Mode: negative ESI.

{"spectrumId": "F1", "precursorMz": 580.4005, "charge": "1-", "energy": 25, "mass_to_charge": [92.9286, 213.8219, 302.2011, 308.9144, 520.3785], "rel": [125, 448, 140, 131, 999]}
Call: Ion formula C29H59NO8P-; adduct and structure open. Class: Glycerophospholipids. Estimated probability 0.96. tR 281 s.
Peaks:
- 520.3785 C27H55NO6P- (loss of C2H4O2)

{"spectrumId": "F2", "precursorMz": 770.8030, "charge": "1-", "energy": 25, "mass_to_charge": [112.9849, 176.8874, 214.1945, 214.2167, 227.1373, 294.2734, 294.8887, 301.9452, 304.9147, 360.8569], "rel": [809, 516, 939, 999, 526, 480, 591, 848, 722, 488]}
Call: Unassigned. tR 320 s.

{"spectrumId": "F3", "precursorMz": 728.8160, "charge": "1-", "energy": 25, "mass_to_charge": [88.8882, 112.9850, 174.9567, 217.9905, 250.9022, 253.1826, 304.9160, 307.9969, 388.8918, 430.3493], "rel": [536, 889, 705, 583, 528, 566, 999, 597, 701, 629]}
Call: Not annotated. tR 352 s.

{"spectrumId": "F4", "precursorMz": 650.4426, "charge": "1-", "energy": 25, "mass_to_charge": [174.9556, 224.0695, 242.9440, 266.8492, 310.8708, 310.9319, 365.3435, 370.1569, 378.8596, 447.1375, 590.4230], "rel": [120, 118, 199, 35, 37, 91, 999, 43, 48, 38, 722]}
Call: [M+HCOO]- of LPC 24:1, C32H64NO7P (rule-based lipid annotation). The chain is known only by its carbons and double bonds. tR 357 s.
Peaks:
- 365.3435 C24H45O2-
- 224.0695 C7H15NO5P-

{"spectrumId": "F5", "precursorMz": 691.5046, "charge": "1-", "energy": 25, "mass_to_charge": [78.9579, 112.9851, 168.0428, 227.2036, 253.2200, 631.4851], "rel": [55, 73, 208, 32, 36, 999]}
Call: [M+HCOO]- of SM 30:1;O2, C35H71N2O6P (rule-based lipid annotation). Sum composition; the individual chains are not resolved. tR 374 s.
Peaks:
- 631.4851 C34H68N2O6P- (loss of C2H4O2)
- 168.0428 C4H11NO4P-

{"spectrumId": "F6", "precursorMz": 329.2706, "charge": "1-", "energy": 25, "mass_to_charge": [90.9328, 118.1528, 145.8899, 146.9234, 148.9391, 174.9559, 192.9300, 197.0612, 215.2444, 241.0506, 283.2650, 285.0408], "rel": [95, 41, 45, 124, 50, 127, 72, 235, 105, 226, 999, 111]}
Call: Ion formula C19H37O4-; adduct and structure open. Class: Fatty Acyls. Estimated probability 0.99. tR 379 s.
Peaks:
- 283.2650 C18H35O2- (loss of CH2O2)

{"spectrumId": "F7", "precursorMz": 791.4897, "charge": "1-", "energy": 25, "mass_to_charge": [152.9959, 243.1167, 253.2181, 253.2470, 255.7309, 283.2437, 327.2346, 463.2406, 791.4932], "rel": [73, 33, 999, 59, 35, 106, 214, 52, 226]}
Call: phosphatidylglycerol (or its isomer BMP); PG 16:1_22:6; C44H73O10P; [M-H]-. Chain lengths come from the fragments; sn-positions and double-bond positions are open. tR 381 s.
Peaks:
- 791.4932 C44H72O10P- (precursor)
- 327.2346 C22H31O2-
- 283.2437 C21H31-
- 253.2181 C16H29O2-
- 152.9959 C3H6O5P-

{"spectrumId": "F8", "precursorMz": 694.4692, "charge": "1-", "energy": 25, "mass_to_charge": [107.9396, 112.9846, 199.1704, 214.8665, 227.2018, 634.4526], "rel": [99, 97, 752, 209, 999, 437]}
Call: Ion C35H69NO10P-, likely [M+HCOO]- of C34H68NO8P; structure open. Class: Glycerophospholipids. Estimated probability 0.99. tR 388 s.
Peaks:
- 227.2018 C14H27O2-
- 199.1704 C12H23O2-

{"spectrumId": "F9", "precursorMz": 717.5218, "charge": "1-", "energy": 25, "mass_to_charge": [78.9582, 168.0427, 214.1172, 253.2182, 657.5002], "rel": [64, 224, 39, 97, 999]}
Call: SM 32:2;O2, C37H73N2O6P, [M+HCOO]-; sphingomyelin by its class-specific fragments. tR 391 s.
Peaks:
- 657.5002 C36H70N2O6P- (loss of C2H4O2)
- 253.2182 C16H29O2-
- 168.0427 C4H11NO4P-

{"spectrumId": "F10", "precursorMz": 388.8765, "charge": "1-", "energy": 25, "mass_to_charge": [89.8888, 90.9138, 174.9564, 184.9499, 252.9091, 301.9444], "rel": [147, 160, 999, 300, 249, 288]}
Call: Unassigned. tR 396 s.

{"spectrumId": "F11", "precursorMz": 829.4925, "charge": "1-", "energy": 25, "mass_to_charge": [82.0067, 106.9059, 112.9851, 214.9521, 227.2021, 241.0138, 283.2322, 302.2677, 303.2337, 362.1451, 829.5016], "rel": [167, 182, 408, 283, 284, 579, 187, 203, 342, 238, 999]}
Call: Head-group and chain ions give phosphatidylinositol: PI 14:0_20:4, C43H75O13P, [M-H]-. Double-bond positions are not determined. tR 411 s.
Peaks:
- 303.2337 C20H31O2-
- 227.2021 C14H27O2-
- 82.0067 C4H2O2-•

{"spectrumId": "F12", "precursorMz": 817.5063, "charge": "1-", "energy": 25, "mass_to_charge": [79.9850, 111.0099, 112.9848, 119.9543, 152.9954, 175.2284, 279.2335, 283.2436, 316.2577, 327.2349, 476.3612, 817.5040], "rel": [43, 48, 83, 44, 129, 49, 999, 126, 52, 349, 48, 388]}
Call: Level 3: PG 18:2_22:6 | C46H75O10P | [M-H]-. Double-bond positions are not determined. tR 412 s.
Peaks:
- 817.5040 C46H74O10P- (precursor)
- 327.2349 C22H31O2-
- 283.2436 C21H31-
- 279.2335 C18H31O2-
- 152.9954 C3H6O5P-
- 111.0099 C5H3O3-

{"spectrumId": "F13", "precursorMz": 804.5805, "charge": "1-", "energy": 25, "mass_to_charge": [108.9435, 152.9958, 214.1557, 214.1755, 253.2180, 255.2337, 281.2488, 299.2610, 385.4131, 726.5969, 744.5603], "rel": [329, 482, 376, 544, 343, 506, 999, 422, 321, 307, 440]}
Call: Head-group and chain ions give phosphatidylcholine: PC 16:0_18:1, C42H82NO8P, [M+HCOO]-. tR 412 s.
Peaks:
- 299.2610 C18H35O3-
- 281.2488 C18H33O2-
- 255.2337 C16H31O2-
- 253.2180 C16H29O2-
- 152.9958 C3H6O5P-

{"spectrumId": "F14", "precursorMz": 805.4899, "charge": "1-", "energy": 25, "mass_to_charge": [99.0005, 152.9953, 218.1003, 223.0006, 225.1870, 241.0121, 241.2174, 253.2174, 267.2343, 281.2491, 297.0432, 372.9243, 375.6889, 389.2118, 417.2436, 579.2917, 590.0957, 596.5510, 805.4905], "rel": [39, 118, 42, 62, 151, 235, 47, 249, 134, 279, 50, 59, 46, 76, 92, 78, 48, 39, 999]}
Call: phosphatidylinositol; PI 32:2; C41H75O13P; [M-H]-. tR 416 s.
Peaks:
- 805.4905 C41H74O13P- (precursor)
- 389.2118 C19H34O6P-
- 281.2491 C18H33O2-
- 267.2343 C17H31O2-
- 253.2174 C16H29O2-
- 241.2174 C15H29O2-
- 241.0121 C6H10O8P-
- 225.1870 C14H25O2-
- 152.9953 C3H6O5P-

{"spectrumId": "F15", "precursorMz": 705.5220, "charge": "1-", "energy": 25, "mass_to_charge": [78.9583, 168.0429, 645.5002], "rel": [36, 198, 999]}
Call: Lipid: SM 31:1;O2 (C36H73N2O6P, [M+HCOO]-). Only the total of carbons and double bonds is known. tR 422 s.
Peaks:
- 645.5002 C35H70N2O6P- (loss of C2H4O2)
- 168.0429 C4H11NO4P-

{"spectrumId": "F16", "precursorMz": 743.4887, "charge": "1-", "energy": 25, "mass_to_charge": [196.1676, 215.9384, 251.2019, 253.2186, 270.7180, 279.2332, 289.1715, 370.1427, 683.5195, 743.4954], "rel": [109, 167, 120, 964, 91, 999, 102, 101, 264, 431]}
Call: Best ion formula, uncertain: C40H72O10P-. tR 427 s.
Peaks:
- 743.4954 C40H72O10P- (precursor)
- 370.1427 C21H22O6-•
- 279.2332 C18H31O2-
- 253.2186 C16H29O2-
- 251.2019 C16H27O2-

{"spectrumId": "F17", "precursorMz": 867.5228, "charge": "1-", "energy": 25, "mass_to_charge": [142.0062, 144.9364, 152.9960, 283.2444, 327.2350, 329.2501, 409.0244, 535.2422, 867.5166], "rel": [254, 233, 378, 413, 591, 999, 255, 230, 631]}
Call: Fragments are those of a phosphatidylglycerol (or its isomer BMP). Mass fits PG 22:5_22:6, C50H77O10P, as [M-H]-. tR 430 s.
Peaks:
- 867.5166 C50H76O10P- (precursor)
- 329.2501 C22H33O2-
- 283.2444 C21H31-
- 152.9960 C3H6O5P-

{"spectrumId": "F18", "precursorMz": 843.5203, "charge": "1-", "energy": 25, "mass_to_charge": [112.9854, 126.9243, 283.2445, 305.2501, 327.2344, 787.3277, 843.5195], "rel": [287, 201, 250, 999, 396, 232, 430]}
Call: Ion C48H76O10P-, likely [M-H]- of C48H77O10P; structure open. Class: Glycerophospholipids. Estimated probability 0.96. tR 432 s.
Peaks:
- 843.5195 C48H76O10P- (precursor)
- 327.2344 C22H31O2-
- 305.2501 C20H33O2-
- 283.2445 C21H31-

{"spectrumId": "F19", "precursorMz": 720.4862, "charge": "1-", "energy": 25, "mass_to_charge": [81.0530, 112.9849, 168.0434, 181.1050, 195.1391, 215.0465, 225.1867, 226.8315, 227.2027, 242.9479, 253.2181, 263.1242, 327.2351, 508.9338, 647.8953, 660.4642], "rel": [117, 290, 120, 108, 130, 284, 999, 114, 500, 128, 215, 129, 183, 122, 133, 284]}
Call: Level 3: PC 14:0_14:1 | C36H70NO8P | [M+HCOO]-. Double-bond positions are not determined. tR 433 s.
Peaks:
- 660.4642 C35H67NO8P- (loss of C2H4O2)
- 253.2181 C16H29O2-
- 227.2027 C14H27O2-
- 225.1867 C14H25O2-
- 195.1391 C12H19O2-
- 168.0434 C4H11NO4P-

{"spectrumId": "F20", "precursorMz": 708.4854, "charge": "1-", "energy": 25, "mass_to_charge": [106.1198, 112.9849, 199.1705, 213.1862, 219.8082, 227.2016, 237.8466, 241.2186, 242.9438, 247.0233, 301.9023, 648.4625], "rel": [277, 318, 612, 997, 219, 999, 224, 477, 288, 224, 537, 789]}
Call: Level 3: PC 27:0 | C35H70NO8P | [M+HCOO]-. Sum composition; the individual chains are not resolved. tR 435 s.
Peaks:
- 648.4625 C34H67NO8P- (loss of C2H4O2)
- 247.0233 C5H12O9P-
- 241.2186 C15H29O2-
- 227.2016 C14H27O2-
- 213.1862 C13H25O2-
- 199.1705 C12H23O2-

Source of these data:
Sample origin: Homo sapiens
Mass spectrometer: ABI Sciex 6600 TripleTOF
Strain: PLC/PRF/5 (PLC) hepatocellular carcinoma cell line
Genotype: circLARP2 knockout
Material: Cultured cells
Run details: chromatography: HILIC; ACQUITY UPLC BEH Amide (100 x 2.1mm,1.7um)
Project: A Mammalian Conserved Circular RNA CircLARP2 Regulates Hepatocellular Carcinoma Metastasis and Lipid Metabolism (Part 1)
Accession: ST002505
